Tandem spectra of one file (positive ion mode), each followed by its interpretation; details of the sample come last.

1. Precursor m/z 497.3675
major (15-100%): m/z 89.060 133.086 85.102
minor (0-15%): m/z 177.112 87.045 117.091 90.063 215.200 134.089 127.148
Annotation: Ion formula C25H53O9+; adduct and structure open. Confidence 0.99. Retention 5.1 min.
Fragment ions: 177.112 = C8H17O4+; 117.091 = C6H13O2+; 89.060 = C4H9O2+; 87.045 = C4H7O2+; 85.102 = C6H13+

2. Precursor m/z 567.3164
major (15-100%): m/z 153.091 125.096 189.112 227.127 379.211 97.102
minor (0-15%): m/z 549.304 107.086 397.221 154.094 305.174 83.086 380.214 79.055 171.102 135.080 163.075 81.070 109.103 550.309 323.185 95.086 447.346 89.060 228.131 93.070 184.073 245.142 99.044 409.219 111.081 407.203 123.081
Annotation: Not annotated. Retention 4.9 min.

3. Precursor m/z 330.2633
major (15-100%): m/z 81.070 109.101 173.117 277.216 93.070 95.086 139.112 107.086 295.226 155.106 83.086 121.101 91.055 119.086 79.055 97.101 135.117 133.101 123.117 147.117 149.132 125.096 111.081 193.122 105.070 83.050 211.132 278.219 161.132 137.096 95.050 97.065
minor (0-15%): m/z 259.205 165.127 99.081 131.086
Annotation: Ion formula C18H36NO4+; adduct and structure open. Confidence 1.00. Retention 4.9 min.
Fragment ions: 295.226 = C18H31O3+ loss of H2O + NH3; 277.216 = C18H29O2+ loss of 2 H2O + NH3; 259.205 = C18H27O+ loss of H9NO3; 173.117 = C9H17O3+; 165.127 = C11H17O+; 161.132 = C12H17+; 155.106 = C9H15O2+; 149.132 = C11H17+; 147.117 = C11H15+; 139.112 = C9H15O+; 137.096 = C9H13O+; 135.117 = C10H15+; 131.086 = C10H11+; 125.096 = C8H13O+; 123.117 = C9H15+; 121.101 = C9H13+; 119.086 = C9H11+; 111.081 = C7H11O+; 109.101 = C8H13+; 107.086 = C8H11+; 105.070 = C8H9+; 99.081 = C6H11O+; 97.101 = C7H13+; 97.065 = C6H9O+; 95.086 = C7H11+; 95.050 = C6H7O+; 93.070 = C7H9+; 91.055 = C7H7+; 83.086 = C6H11+; 83.050 = C5H7O+; 81.070 = C6H9+; 79.055 = C6H7+

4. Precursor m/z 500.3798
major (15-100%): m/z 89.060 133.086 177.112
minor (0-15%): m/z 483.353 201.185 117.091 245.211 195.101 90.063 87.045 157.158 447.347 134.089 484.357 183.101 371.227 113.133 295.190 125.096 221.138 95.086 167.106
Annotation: C24H54NO9+; most likely C24H50O9 as [M+NH4]+. No structure assigned. Class: Organooxygen compounds. Confidence 0.99. Retention 4.8 min.
Chance of each structure for C24H50O9 [M+NH4]+: CCCCCCCCOCCOCCOCCOCCOCCOCCOCCOCCO (0.37); other (0.63)
Fragment ions: 483.353 = C24H51O9+ loss of NH3; 371.227 = C16H35O9+; 245.211 = C14H29O3+; 201.185 = C12H25O2+; 195.101 = C11H15O3+; 183.101 = C10H15O3+; 177.112 = C8H17O4+; 157.158 = C10H21O+; 117.091 = C6H13O2+; 113.133 = C8H17+; 89.060 = C4H9O2+; 87.045 = C4H7O2+

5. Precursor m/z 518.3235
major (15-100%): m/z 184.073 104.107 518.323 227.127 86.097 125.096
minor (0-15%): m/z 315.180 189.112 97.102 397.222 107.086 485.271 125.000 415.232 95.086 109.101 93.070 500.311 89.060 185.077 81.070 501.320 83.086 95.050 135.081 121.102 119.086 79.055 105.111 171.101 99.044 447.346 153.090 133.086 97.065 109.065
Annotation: LPC 18:3, C26H48NO7P, [M+H]+; lysophosphatidylcholine by its class-specific fragments. Retention 5.0 min.
Fragment ions: 518.323 = C26H49NO7P+ (precursor); 227.127 = C12H19O4+; 189.112 = C9H17O4+; 184.073 = C5H15NO4P+; 125.096 = C8H13O+; 125.000 = C2H6O4P+; 109.101 = C8H13+; 107.086 = C8H11+; 104.107 = C5H14NO+; 97.102 = C7H13+; 95.086 = C7H11+; 93.070 = C7H9+; 86.097 = C5H12N+; 83.086 = C6H11+; 81.070 = C6H9+

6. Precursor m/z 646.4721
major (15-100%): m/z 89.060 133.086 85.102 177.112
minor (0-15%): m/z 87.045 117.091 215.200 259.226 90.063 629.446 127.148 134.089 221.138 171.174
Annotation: Level 3: related to the [M+NH4]+ ion of Polidocanol, CCCCCCCCCCCCOCCOCCOCCOCCOCCOCCOCCOCCOCCO, with +CH2O2 (+46.0055 Da). That gives C31H64O12 ([M+NH4]+). The link is tentative. Retention 5.0 min.
Fragment ions: 629.446 = C31H65O12+ loss of NH3; 259.226 = C15H31O3+; 221.138 = C10H21O5+; 215.200 = C13H27O2+; 177.112 = C8H17O4+; 127.148 = C9H19+; 117.091 = C6H13O2+; 89.060 = C4H9O2+; 87.045 = C4H7O2+; 85.102 = C6H13+

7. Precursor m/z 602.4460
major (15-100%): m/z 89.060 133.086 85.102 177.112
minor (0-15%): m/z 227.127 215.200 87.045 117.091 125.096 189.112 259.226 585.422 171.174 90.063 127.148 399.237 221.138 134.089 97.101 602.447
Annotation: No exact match. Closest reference: Polidocanol, CCCCCCCCCCCCOCCOCCOCCOCCOCCOCCOCCOCCOCCO ([M+NH4]+ 600.4681), shifted by +1.9793 (+O -CH2). Ion C29H64NO11+, neutral C29H60O11. The scaffold is a hypothesis. Retention 5.0 min.
Fragment ions: 602.447 = C29H64NO11+ (precursor); 585.422 = C29H61O11+ loss of NH3; 259.226 = C15H31O3+; 221.138 = C10H21O5+; 215.200 = C13H27O2+; 177.112 = C8H17O4+; 171.174 = C11H23O+; 127.148 = C9H19+; 117.091 = C6H13O2+; 97.101 = C7H13+; 89.060 = C4H9O2+; 87.045 = C4H7O2+; 85.102 = C6H13+

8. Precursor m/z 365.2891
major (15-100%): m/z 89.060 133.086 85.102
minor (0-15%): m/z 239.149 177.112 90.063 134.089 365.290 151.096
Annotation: Ion formula C19H41O6+; adduct and structure open. Confidence 1.00. Retention 5.1 min.
Fragment ions: 365.290 = C19H41O6+ (precursor); 239.149 = C10H23O6+; 177.112 = C8H17O4+; 89.060 = C4H9O2+; 85.102 = C6H13+

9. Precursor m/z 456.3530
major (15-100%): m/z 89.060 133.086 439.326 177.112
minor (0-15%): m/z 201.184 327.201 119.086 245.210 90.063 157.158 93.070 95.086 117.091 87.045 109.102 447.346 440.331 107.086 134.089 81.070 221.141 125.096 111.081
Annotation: C22H50NO8+; most likely C22H46O8 as [M+NH4]+. No structure assigned. Class: Organooxygen compounds. Confidence 0.99. Retention 4.9 min.
Chance of each structure for C22H46O8 [M+NH4]+: CCCCCCCCOCCOCCOCCOCCOCCOCCOCCO (0.50); CCCCC(CC)COCCOCCOCCOCCOCCOCCOCCO (0.07); other (0.43)
Fragment ions: 439.326 = C22H47O8+ loss of NH3; 327.201 = C14H31O8+; 245.210 = C14H29O3+; 201.184 = C12H25O2+; 177.112 = C8H17O4+; 157.158 = C10H21O+; 119.086 = C9H11+; 117.091 = C6H13O2+; 109.102 = C8H13+; 107.086 = C8H11+; 95.086 = C7H11+; 93.070 = C7H9+; 89.060 = C4H9O2+; 87.045 = C4H7O2+

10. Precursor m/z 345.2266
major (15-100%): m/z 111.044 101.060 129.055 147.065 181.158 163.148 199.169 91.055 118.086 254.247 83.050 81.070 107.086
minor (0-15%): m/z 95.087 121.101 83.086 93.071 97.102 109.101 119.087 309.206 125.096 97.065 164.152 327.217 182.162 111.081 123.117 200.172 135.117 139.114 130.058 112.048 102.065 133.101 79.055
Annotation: C18H33O6+; most likely C18H32O6 as [M+H]+. No structure assigned. Confidence 0.99. Retention 4.9 min.
Chance of each structure for C18H32O6 [M+H]+: O=C(O)CCCCCCCCCCCOC(=O)CCCCC(=O)O (in silico) (0.12); other (0.88)
Fragment ions: 327.217 = C18H31O5+ loss of H2O; 309.206 = C18H29O4+ loss of 2 H2O; 199.169 = C12H23O2+; 181.158 = C12H21O+; 163.148 = C12H19+; 147.065 = C6H11O4+; 135.117 = C10H15+; 129.055 = C6H9O3+; 125.096 = C8H13O+; 123.117 = C9H15+; 121.101 = C9H13+; 111.081 = C7H11O+; 111.044 = C6H7O2+; 109.101 = C8H13+; 107.086 = C8H11+; 101.060 = C5H9O2+; 97.102 = C7H13+; 97.065 = C6H9O+; 91.055 = C7H7+; 83.086 = C6H11+; 83.050 = C5H7O+; 81.070 = C6H9+; 79.055 = C6H7+

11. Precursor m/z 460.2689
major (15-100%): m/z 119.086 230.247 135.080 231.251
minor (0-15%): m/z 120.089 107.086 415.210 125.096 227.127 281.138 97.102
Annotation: Formula C25H35N5O2 ([M+Na]+), rings plus double bonds: 11. No structure assigned. Retention 4.9 min.
Fragment ions: 415.210 = C23H28N4NaO2+ loss of C2H7N; 227.127 = C11H16N4Na+; 135.080 = C9H11O+; 125.096 = C8H13O+; 119.086 = C9H11+; 107.086 = C8H11+

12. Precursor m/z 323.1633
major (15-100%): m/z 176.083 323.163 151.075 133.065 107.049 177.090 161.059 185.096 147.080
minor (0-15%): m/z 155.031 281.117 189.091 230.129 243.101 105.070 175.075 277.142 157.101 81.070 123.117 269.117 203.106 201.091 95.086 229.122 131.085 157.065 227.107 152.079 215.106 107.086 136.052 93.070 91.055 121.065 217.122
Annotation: Formula only (level 4): ion C21H23O3+; adduct uncertain. Retention 5.0 min.
Fragment ions: 323.163 = C21H23O3+ (precursor); 281.117 = C18H17O3+ loss of C3H6; 269.117 = C17H17O3+ loss of C4H6; 243.101 = C15H15O3+ loss of C6H8; 230.129 = C15H18O2+•; 229.122 = C15H17O2+ loss of C6H6O; 227.107 = C15H15O2+ loss of C6H8O; 217.122 = C14H17O2+; 215.106 = C14H15O2+; 203.106 = C13H15O2+; 201.091 = C13H13O2+; 189.091 = C12H13O2+; 185.096 = C13H13O+; 177.090 = C11H13O2+; 176.083 = C11H12O2+•; 175.075 = C11H11O2+; 161.059 = C10H9O2+; 157.101 = C12H13+; 157.065 = C11H9O+; 151.075 = C9H11O2+; 147.080 = C10H11O+; 133.065 = C9H9O+; 131.085 = C10H11+; 123.117 = C9H15+; 121.065 = C8H9O+; 107.086 = C8H11+; 107.049 = C7H7O+; 105.070 = C8H9+; 95.086 = C7H11+; 93.070 = C7H9+; 91.055 = C7H7+; 81.070 = C6H9+

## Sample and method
Source given for the study: environmental samples
MS platform: Q Exactive
Sample: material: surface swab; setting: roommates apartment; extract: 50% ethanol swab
Data set: MS Human Habitat Group 4
